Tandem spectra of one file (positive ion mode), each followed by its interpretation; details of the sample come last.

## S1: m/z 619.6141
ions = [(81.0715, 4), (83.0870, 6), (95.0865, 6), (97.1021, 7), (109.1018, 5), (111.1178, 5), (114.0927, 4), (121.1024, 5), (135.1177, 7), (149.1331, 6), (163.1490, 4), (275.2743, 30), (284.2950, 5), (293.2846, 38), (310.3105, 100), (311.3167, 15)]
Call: Ion formula C40H79N2O2+; adduct and structure open. (p = 0.93). tR 9.3 min.
Peaks: 310.3105: C20H40NO+ | 293.2846: C20H37O+ | 284.2950: C18H38NO+ | 275.2743: C20H35+ | 163.1490: C12H19+ | 149.1331: C11H17+ | 135.1177: C10H15+ | 121.1024: C9H13+ | 114.0927: C6H12NO+ | 111.1178: C8H15+ | 109.1018: C8H13+ | 97.1021: C7H13+ | 95.0865: C7H11+ | 83.0870: C6H11+ | 81.0715: C6H9+

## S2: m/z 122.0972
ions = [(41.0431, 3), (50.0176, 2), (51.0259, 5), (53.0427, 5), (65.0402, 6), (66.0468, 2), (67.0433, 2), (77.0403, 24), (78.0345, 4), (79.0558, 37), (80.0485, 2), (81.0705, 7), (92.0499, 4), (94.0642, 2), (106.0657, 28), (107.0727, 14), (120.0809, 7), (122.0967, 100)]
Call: C8H12N+; most likely C8H11N as [M+H]+. No structure assigned. (p = 0.98). tR 9.1 min.
Ranked candidates for C8H11N [M+H]+: 2,4,6-Trimethylpyridine, Cc1cc(C)nc(C)c1 15% | 2,3,6-trimethylpyridine, Cc1ccc(C)c(C)n1 6% | 2,3,5-Trimethylpyridine, Cc1cnc(C)c(C)c1 4% | other 75%
Peaks: 122.0967: C8H12N+ precursor | 106.0657: C7H8N+ loss of CH4 | 94.0642: C6H8N+ loss of C2H4 | 92.0499: C6H6N+ loss of C2H6 | 81.0705: C6H9+ loss of C2H3N | 80.0485: C5H6N+ loss of C3H6 | 79.0558: C6H7+ loss of C2H5N | 78.0345: C5H4N+ loss of C3H8 | 65.0402: C5H5+ loss of C3H7N

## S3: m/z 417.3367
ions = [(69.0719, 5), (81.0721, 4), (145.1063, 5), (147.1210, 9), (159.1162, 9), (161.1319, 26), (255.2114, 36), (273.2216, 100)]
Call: Neutral formula C27H44O3 ([M+H]+); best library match Tigogenin, SMILES C1CC2(C)C(CCC3C2CCC2(C)C3CC3OC4(CCC(C)CO4)C(C)C32)CC1O. tR 9.0 min.
Peaks: 273.2216: C19H29O+ | 255.2114: C19H27+ | 161.1319: C12H17+ | 159.1162: C12H15+

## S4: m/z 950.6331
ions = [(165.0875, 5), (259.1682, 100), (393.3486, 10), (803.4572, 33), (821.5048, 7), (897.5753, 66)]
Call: Unknown. tR 9.2 min.

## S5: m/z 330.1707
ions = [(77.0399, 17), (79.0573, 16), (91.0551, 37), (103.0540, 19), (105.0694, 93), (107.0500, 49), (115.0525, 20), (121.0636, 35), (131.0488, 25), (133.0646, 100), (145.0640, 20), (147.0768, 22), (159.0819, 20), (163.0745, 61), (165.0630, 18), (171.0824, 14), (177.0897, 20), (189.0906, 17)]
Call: Level 3: C19H20O4 | [M+NH4]+ | 2,2`-{Methylenebis[(4,1-phenylene)oxymethylene]}bis(oxirane) or isomer | c1cc(OCC2CO2)ccc1Cc1ccc(OCC2CO2)cc1. tR 9.2 min.
Peaks: 189.0906: C12H13O2+ | 163.0745: C10H11O2+ | 159.0819: C11H11O+ | 145.0640: C10H9O+ | 133.0646: C9H9O+ | 121.0636: C8H9O+ | 107.0500: C7H7O+ | 103.0540: C8H7+ | 91.0551: C7H7+ | 77.0399: C6H5+

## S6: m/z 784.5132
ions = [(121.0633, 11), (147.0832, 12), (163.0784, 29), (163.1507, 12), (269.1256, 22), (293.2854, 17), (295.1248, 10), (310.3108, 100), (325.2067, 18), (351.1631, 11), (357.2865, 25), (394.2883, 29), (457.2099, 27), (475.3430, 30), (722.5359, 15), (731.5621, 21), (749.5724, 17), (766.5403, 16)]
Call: No annotation. tR 9.4 min.

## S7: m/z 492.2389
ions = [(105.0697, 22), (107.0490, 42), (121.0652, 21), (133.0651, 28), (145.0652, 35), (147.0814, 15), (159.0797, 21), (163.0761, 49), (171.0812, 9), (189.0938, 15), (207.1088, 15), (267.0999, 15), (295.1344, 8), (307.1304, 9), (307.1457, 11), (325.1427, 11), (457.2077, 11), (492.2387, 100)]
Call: Ion formula C29H34NO6+; adduct and structure open. (p = 0.99). tR 9.2 min.
Peaks: 492.2387: C29H34NO6+ precursor | 325.1427: C20H21O4+ | 295.1344: C19H19O3+ | 267.0999: C17H15O3+ | 171.0812: C12H11O+ | 163.0761: C10H11O2+ | 159.0797: C11H11O+ | 147.0814: C10H11O+ | 145.0652: C10H9O+ | 133.0651: C9H9O+ | 121.0652: C8H9O+ | 107.0490: C7H7O+ | 105.0697: C8H9+

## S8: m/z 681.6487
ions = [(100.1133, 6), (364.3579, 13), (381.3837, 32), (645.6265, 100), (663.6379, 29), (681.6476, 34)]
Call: Ion formula C42H85N2O4+; adduct and structure open. Likely class: Fatty Acyls. (p = 0.98). tR 9.2 min.
Peaks: 681.6476: C42H85N2O4+ precursor | 663.6379: C42H83N2O3+ loss of H2O | 645.6265: C42H81N2O2+ loss of 2 H2O | 381.3837: C24H49N2O+ | 364.3579: C24H46NO+ | 100.1133: C6H14N+

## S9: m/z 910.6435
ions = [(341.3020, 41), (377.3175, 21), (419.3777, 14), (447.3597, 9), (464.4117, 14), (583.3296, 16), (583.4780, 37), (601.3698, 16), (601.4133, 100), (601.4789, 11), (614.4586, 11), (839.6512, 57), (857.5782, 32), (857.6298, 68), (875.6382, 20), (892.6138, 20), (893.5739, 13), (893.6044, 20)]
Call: Not annotated. tR 9.4 min.

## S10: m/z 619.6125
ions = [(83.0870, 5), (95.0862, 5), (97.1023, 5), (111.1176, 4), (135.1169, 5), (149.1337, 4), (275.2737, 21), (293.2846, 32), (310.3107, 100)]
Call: Ion formula C40H79N2O2+; adduct and structure open. (p = 0.93). tR 9.3 min.
Peaks: 310.3107: C20H40NO+ | 293.2846: C20H37O+ | 275.2737: C20H35+ | 149.1337: C11H17+ | 135.1169: C10H15+ | 111.1176: C8H15+ | 97.1023: C7H13+ | 95.0862: C7H11+ | 83.0870: C6H11+

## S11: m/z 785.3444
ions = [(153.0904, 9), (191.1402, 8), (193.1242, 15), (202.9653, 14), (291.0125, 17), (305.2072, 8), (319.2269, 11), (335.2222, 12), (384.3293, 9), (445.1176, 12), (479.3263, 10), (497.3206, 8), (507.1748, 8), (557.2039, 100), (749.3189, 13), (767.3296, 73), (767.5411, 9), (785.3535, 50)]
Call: Not annotated. tR 9.1 min.

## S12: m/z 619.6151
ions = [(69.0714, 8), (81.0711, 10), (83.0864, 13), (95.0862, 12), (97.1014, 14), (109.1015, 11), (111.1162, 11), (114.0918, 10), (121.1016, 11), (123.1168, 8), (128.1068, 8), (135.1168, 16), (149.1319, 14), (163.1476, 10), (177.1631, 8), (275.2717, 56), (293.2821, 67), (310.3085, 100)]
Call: Ion formula C40H79N2O2+; adduct and structure open. (p = 0.93). tR 9.4 min.
Peaks: 310.3085: C20H40NO+ | 293.2821: C20H37O+ | 177.1631: C13H21+ | 163.1476: C12H19+ | 149.1319: C11H17+ | 135.1168: C10H15+ | 128.1068: C7H14NO+ | 123.1168: C9H15+ | 121.1016: C9H13+ | 114.0918: C6H12NO+ | 111.1162: C8H15+ | 109.1015: C8H13+ | 97.1014: C7H13+ | 95.0862: C7H11+ | 83.0864: C6H11+ | 81.0711: C6H9+ | 69.0714: C5H9+

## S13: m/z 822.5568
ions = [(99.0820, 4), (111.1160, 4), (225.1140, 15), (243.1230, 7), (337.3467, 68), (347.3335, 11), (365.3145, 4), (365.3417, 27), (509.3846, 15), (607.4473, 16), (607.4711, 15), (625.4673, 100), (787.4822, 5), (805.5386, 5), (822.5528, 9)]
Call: No confident match or formula. tR 9.1 min.

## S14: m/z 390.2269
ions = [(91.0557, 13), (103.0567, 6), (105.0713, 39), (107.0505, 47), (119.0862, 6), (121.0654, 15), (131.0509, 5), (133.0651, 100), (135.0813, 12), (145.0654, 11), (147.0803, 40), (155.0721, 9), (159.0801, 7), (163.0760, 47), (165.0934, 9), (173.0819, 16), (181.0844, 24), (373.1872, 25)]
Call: Ion formula C22H32NO5+; adduct and structure open. (p = 0.99). tR 9.1 min.
Peaks: 173.0819: C8H13O4+ | 163.0760: C10H11O2+ | 159.0801: C11H11O+ | 147.0803: C10H11O+ | 145.0654: C10H9O+ | 135.0813: C9H11O+ | 133.0651: C9H9O+ | 121.0654: C8H9O+ | 119.0862: C9H11+ | 107.0505: C7H7O+ | 105.0713: C8H9+ | 91.0557: C7H7+

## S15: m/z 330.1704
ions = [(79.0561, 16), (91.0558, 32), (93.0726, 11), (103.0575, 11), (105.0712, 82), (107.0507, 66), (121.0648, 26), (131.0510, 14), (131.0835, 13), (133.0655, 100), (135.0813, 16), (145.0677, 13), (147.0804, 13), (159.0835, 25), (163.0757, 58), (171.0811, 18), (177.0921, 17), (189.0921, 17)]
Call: [M+NH4]+ of C19H20O4. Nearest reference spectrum 2,2`-{Methylenebis[(4,1-phenylene)oxymethylene]}bis(oxirane), c1cc(OCC2CO2)ccc1Cc1ccc(OCC2CO2)cc1; the fit is partial, so an isomer is as likely. tR 9.1 min.
Peaks: 189.0921: C12H13O2+ | 171.0811: C12H11O+ | 163.0757: C10H11O2+ | 147.0804: C10H11O+ | 133.0655: C9H9O+ | 121.0648: C8H9O+ | 107.0507: C7H7O+ | 91.0558: C7H7+

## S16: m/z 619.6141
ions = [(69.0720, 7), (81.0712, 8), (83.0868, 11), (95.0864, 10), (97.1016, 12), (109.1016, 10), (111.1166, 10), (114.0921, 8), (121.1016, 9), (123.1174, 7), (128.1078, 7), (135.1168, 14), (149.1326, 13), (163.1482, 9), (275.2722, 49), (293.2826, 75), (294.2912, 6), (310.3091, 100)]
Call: Ion formula C40H79N2O2+; adduct and structure open. (p = 0.93). tR 9.4 min.
Peaks: 310.3091: C20H40NO+ | 293.2826: C20H37O+ | 163.1482: C12H19+ | 149.1326: C11H17+ | 135.1168: C10H15+ | 128.1078: C7H14NO+ | 123.1174: C9H15+ | 121.1016: C9H13+ | 114.0921: C6H12NO+ | 111.1166: C8H15+ | 109.1016: C8H13+ | 97.1016: C7H13+ | 95.0864: C7H11+ | 83.0868: C6H11+ | 81.0712: C6H9+

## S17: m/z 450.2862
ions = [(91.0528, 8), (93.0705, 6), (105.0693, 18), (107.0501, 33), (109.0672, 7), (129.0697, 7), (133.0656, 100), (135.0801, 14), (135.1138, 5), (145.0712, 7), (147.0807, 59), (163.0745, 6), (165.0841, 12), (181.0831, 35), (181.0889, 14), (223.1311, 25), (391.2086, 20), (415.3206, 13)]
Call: C25H40NO6+; most likely C25H36O6 as [M+NH4]+. No structure assigned. (p = 0.96). tR 9.2 min.
Peaks: 163.0745: C10H11O2+ | 147.0807: C10H11O+ | 135.0801: C9H11O+ | 133.0656: C9H9O+ | 129.0697: C10H9+ | 107.0501: C7H7O+ | 105.0693: C8H9+ | 93.0705: C7H9+

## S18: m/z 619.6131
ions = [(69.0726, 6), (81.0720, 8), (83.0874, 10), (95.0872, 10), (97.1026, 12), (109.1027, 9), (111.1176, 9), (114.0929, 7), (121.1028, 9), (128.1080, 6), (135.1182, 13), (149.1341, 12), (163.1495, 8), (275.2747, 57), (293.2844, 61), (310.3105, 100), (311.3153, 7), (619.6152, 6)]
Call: Ion formula C40H79N2O2+; adduct and structure open. (p = 0.93). tR 9.4 min.
Peaks: 619.6152: C40H79N2O2+ precursor | 310.3105: C20H40NO+ | 293.2844: C20H37O+ | 275.2747: C20H35+ | 163.1495: C12H19+ | 149.1341: C11H17+ | 135.1182: C10H15+ | 128.1080: C7H14NO+ | 121.1028: C9H13+ | 114.0929: C6H12NO+ | 111.1176: C8H15+ | 109.1027: C8H13+ | 97.1026: C7H13+ | 95.0872: C7H11+

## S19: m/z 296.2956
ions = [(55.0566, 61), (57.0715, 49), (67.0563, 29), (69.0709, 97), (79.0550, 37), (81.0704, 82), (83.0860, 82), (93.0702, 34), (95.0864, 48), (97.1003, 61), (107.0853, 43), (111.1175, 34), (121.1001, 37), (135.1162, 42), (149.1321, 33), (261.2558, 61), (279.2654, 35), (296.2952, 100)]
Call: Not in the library, but it fragments like FA 18:1 amide offset by +14.0157 = +CH2. So [M+H]+ of C19H37NO. Reads as one more CH2 (methylated form or homolog). The link is tentative. tR 9.2 min.
Peaks: 296.2952: C19H38NO+ precursor | 261.2558: C19H33+ loss of H2O + NH3 | 149.1321: C11H17+ | 135.1162: C10H15+ | 121.1001: C9H13+ | 111.1175: C8H15+ | 107.0853: C8H11+ | 97.1003: C7H13+ | 95.0864: C7H11+ | 93.0702: C7H9+ | 83.0860: C6H11+ | 81.0704: C6H9+ | 79.0550: C6H7+ | 69.0709: C5H9+

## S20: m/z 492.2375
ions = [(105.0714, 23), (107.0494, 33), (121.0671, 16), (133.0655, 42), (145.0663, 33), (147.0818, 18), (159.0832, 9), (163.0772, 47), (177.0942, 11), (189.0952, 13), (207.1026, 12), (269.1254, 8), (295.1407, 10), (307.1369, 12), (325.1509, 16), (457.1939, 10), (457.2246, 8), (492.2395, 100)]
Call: Ion formula C29H34NO6+; adduct and structure open. (p = 0.99). tR 9.1 min.
Peaks: 492.2395: C29H34NO6+ precursor | 207.1026: C12H15O3+ | 163.0772: C10H11O2+ | 147.0818: C10H11O+ | 145.0663: C10H9O+ | 133.0655: C9H9O+ | 107.0494: C7H7O+ | 105.0714: C8H9+

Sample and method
Source given for the study: unidentified soil organisms
Mass spectrometer: TripleTOF 5600
Study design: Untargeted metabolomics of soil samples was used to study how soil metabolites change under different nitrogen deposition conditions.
Method: positive mode, TripleTOF 5600
Material: soil
Data set: Nitrogen deposition soil samples
Accession: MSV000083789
